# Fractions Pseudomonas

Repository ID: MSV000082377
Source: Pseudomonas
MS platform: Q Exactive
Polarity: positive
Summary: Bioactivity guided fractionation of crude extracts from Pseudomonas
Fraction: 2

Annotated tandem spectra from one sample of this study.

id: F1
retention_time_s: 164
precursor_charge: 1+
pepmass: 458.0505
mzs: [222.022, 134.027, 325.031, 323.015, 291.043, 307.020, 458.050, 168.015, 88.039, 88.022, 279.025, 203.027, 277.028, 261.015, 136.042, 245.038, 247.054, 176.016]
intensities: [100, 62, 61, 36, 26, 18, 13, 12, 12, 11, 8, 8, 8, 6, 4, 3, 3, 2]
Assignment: Ion C17H20N3O6S3+, likely [M+H]+ of C17H19N3O6S3; structure open. Likely class: Carboxylic acids and derivatives. Estimated probability 0.98.
Peak formulas, by exact mass: 458.050 C17H20N3O6S3+ (precursor); 325.031 C13H13N2O4S2+; 323.015 C13H11N2O4S2+; 307.020 C13H11N2O3S2+; 291.043 C13H11N2O4S+; 279.025 C12H11N2O2S2+; 277.028 C12H9N2O4S+; 261.015 C12H9N2OS2+; 222.022 C10H8NO3S+; 203.027 C10H7N2OS+; 168.015 C4H10NO2S2+; 134.027 C4H8NO2S+; 88.039 C3H6NO2+; 88.022 C3H6NS+

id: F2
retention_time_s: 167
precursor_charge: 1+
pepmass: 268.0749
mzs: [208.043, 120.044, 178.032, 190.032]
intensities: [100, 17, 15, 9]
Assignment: Ion C11H14N3O3S+, likely [M+H]+ of C11H13N3O3S; structure open. Estimated probability 0.85.
Peak formulas, by exact mass: 208.043 C10H10NO2S+ (CH4N2O lost); 190.032 C10H8NOS+ (CH6N2O2 lost); 178.032 C9H8NOS+ (C2H6N2O2 lost); 120.044 C7H6NO+

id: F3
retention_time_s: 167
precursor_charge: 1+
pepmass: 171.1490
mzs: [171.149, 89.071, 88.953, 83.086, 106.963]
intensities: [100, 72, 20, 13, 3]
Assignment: Ion C9H19N2O+, likely [M+H]+ of C9H18N2O; structure open. Estimated probability 0.93.
Peak formulas, by exact mass: 171.149 C9H19N2O+ (precursor); 89.071 C3H9N2O+ (C6H10 lost); 83.086 C6H11+ (C3H8N2O lost)
Candidates for C9H18N2O [M+H]+, with the chance of each: 0.08 2-amino-N-cyclohexylpropanamide, CC(N)C(=O)NC1CCCCC1; 0.04 2-(methylamino)-N-(1-methylcyclopentyl)acetamide, CNCC(=O)NC1(C)CCCC1; 0.04 1-Cyclohexyl-3-ethylurea, CCNC(=O)NC1CCCCC1; 0.84 none of these

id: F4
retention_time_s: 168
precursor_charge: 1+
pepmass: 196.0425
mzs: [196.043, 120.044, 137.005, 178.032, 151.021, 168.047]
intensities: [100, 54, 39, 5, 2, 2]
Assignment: Tentative composition C9H10NO2S+. Estimated probability 0.78.
Peak formulas, by exact mass: 196.043 C9H10NO2S+ (precursor); 178.032 C9H8NOS+ (H2O lost); 151.021 C8H7OS+ (CH3NO lost); 137.005 C7H5OS+ (C2H5NO lost); 120.044 C7H6NO+ (C2H4OS lost)
Candidates for C9H9NO2S [M+H]+, with the chance of each: 0.17 Oc1ccccc1C1=NC(O)CS1 (in silico); 0.83 none of these

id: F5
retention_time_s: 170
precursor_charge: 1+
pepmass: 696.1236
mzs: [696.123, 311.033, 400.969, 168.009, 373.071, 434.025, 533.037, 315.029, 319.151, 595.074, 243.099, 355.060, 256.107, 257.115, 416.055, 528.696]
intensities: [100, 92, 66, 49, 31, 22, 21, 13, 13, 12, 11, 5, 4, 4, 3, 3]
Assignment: Unknown.

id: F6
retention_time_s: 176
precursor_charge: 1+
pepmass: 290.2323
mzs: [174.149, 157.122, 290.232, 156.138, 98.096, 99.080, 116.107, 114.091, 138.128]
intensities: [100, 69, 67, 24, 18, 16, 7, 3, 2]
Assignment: Ion C15H32NO4+, likely [M+H]+ of C15H31NO4; structure open. Estimated probability 0.88.
Peak formulas, by exact mass: 290.232 C15H32NO4+ (precursor); 174.149 C9H20NO2+; 157.122 C9H17O2+; 156.138 C9H18NO+; 116.107 C6H14NO+; 99.080 C6H11O+; 98.096 C6H12N+

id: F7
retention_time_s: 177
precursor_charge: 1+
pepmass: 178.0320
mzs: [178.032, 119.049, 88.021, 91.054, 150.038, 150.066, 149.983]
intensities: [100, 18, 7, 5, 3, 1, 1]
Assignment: Tentative composition C9H8NOS+. Estimated probability 0.61.
Peak formulas, by exact mass: 178.032 C9H8NOS+ (precursor); 150.038 C8H8NS+ (CO lost); 119.049 C8H7O+ (CHNS lost); 91.054 C7H7+ (C2HNOS lost)

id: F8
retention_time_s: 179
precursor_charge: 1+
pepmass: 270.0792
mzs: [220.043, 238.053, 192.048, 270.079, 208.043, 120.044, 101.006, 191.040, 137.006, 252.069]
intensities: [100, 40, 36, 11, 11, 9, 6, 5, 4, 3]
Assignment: Ion C12H16NO4S+, likely [M+H]+ of C12H15NO4S; structure open. Estimated probability 0.98.
Peak formulas, by exact mass: 270.079 C12H16NO4S+ (precursor); 238.053 C11H12NO3S+ (CH4O lost); 220.043 C11H10NO2S+ (CH6O2 lost); 208.043 C10H10NO2S+ (C2H6O2 lost); 192.048 C10H10NOS+ (C2H6O3 lost); 120.044 C7H6NO+; 101.006 C4H5OS+
